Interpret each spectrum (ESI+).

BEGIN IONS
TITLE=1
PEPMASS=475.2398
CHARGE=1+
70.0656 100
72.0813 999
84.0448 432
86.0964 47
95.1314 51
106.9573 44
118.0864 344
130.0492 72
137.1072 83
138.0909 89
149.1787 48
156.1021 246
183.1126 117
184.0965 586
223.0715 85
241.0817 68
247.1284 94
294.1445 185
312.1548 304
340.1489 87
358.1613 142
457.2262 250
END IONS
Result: C20H35N4O9+; most likely C20H34N4O9 as [M+H]+. No structure assigned. Likely class: Carboxylic acids and derivatives. tR 237 s.
Candidates for C20H34N4O9 [M+H]+, with the chance of each: 0.15 CC(C)C(NC(=O)CCC(N)C(=O)NC(CCC(=O)NC(C(=O)O)C(C)C)C(=O)O)C(=O)O (in silico) | 0.85 not listed

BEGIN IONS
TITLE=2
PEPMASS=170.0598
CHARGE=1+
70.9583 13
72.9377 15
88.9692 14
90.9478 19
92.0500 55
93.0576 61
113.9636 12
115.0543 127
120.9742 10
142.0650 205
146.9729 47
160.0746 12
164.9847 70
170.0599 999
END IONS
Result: Ion formula C11H8NO+; adduct and structure open. tR 248 s.

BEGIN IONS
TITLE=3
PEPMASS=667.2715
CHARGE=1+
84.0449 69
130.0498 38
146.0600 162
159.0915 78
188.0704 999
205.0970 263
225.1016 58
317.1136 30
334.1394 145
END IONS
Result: Assigned ions: 205.0970 C11H13N2O2+, 188.0704 C11H10NO2+. Ion formula C32H39N6O10+; adduct and structure open. Likely class: Carboxylic acids and derivatives. tR 249 s.
Candidates for C16H19N3O5 [2M+H]+, with the chance of each: 0.30 Golotimod, NC(CCC(=O)NC(Cc1c[nH]c2ccccc12)C(=O)O)C(=O)O | 0.70 not listed

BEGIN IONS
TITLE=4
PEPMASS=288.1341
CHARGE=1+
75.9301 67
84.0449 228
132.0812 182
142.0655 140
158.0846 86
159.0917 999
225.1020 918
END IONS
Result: Assigned ions: 225.1020 C14H13N2O+, 159.0917 C10H11N2+, 142.0655 C10H8N+, 132.0812 C9H10N+, 84.0449 C4H6NO+. Tentative composition C15H18N3O3+. Likely class: Carboxylic acids and derivatives. tR 250 s.

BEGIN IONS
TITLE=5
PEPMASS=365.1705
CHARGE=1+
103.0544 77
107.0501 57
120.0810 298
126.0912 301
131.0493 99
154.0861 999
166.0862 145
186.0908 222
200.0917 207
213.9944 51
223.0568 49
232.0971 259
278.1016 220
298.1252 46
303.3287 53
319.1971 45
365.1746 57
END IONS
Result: C18H25N2O6+; most likely C18H24N2O6 as [M+H]+. No structure assigned. Likely class: Carboxylic acids and derivatives. tR 259 s.
Candidates for C18H24N2O6 [M+H]+, with the chance of each: 0.16 CC(C)C(=O)NC(CCC(=O)NC(Cc1ccccc1)C(=O)O)C(=O)O (in silico) | 0.06 CCCC(=O)NC(CCC(=O)NC(Cc1ccccc1)C(=O)O)C(=O)O (in silico) | 0.78 not listed

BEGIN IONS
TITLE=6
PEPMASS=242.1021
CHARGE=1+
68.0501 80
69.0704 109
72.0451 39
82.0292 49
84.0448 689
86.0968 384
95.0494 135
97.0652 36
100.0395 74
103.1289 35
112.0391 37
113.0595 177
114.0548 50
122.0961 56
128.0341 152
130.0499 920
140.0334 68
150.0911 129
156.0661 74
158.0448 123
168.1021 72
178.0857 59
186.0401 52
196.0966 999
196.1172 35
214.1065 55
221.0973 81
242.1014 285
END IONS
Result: Ion formula C11H16NO5+; adduct and structure open. Likely class: Carboxylic acids and derivatives. tR 262 s.

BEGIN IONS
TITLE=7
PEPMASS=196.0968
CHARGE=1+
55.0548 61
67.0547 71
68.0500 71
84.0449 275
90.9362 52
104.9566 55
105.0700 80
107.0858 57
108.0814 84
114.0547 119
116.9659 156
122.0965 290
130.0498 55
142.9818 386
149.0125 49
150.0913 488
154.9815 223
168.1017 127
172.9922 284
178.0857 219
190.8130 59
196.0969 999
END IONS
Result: Ion formula C10H14NO3+; adduct and structure open. Likely class: Carboxylic acids and derivatives. tR 264 s.

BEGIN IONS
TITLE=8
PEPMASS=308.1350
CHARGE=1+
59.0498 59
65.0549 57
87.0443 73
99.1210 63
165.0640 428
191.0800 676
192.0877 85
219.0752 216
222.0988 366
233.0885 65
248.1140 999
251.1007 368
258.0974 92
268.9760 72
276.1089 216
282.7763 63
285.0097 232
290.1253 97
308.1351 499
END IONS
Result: Main product ions: 248.1140 C11H14N5O2+, 222.0988 C9H12N5O2+. Best formula C13H17N5O4 as [M+H]+; not identified further. tR 269 s.

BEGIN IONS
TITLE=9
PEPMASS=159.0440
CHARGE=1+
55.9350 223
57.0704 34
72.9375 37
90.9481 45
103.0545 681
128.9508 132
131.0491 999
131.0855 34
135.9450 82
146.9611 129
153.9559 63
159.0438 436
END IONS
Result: Ion formula C10H7O2+; adduct and structure open. tR 270 s.
Candidates for C10H6O2 [M+H]+, with the chance of each: 0.21 1,2-Naphthoquinone, O=C1C=Cc2ccccc2C1=O | 0.07 1,4-Naphthoquinone, O=C1C=CC(=O)c2ccccc21 | 0.05 3-methylideneindene-1,2-dione, C=C1C(=O)C(=O)c2ccccc21 | 0.67 not listed

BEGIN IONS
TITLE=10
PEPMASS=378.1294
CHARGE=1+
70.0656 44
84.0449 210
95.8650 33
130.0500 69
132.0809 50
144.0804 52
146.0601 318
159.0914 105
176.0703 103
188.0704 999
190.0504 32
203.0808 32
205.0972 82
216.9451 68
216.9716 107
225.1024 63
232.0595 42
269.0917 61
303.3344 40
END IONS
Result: C17H20N3O7+; most likely C17H19N3O7 as [M+H]+. No structure assigned. Likely class: Carboxylic acids and derivatives. tR 272 s.

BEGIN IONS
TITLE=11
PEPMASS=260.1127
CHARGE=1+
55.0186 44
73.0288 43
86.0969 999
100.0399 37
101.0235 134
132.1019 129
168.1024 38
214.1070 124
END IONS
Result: C11H18NO6+; most likely C11H17NO6 as [M+H]+. No structure assigned. Likely class: Carboxylic acids and derivatives. tR 273 s.

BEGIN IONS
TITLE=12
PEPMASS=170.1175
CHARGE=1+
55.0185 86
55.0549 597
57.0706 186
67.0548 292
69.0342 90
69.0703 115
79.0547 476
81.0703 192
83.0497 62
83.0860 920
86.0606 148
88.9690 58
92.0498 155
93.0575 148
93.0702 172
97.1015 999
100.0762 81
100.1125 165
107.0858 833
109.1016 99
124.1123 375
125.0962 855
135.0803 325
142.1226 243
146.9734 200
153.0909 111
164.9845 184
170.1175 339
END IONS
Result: Main product ions: 125.0962 C8H13O+, 97.1015 C7H13+, 83.0860 C6H11+. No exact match. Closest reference: Azelaic acid, O=C(O)CCCCCCCC(=O)O ([M+H-H2O]+ 171.1016), shifted by -0.9840 (+HN -O). Ion formula C9H16NO2+. The scaffold is a hypothesis. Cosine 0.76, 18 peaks. tR 283 s.

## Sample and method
Organism or sample type: Synechococcus elongatus
Acquired on: Q Exactive HF
Preparation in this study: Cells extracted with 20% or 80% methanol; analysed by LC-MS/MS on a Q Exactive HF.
Sample metadata: strain: PCC 7942; genotype: cutA knockout; extract: 20% methanol
Title: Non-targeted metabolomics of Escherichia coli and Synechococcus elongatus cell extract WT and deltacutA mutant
Keywords: CutA, PII-like
Repository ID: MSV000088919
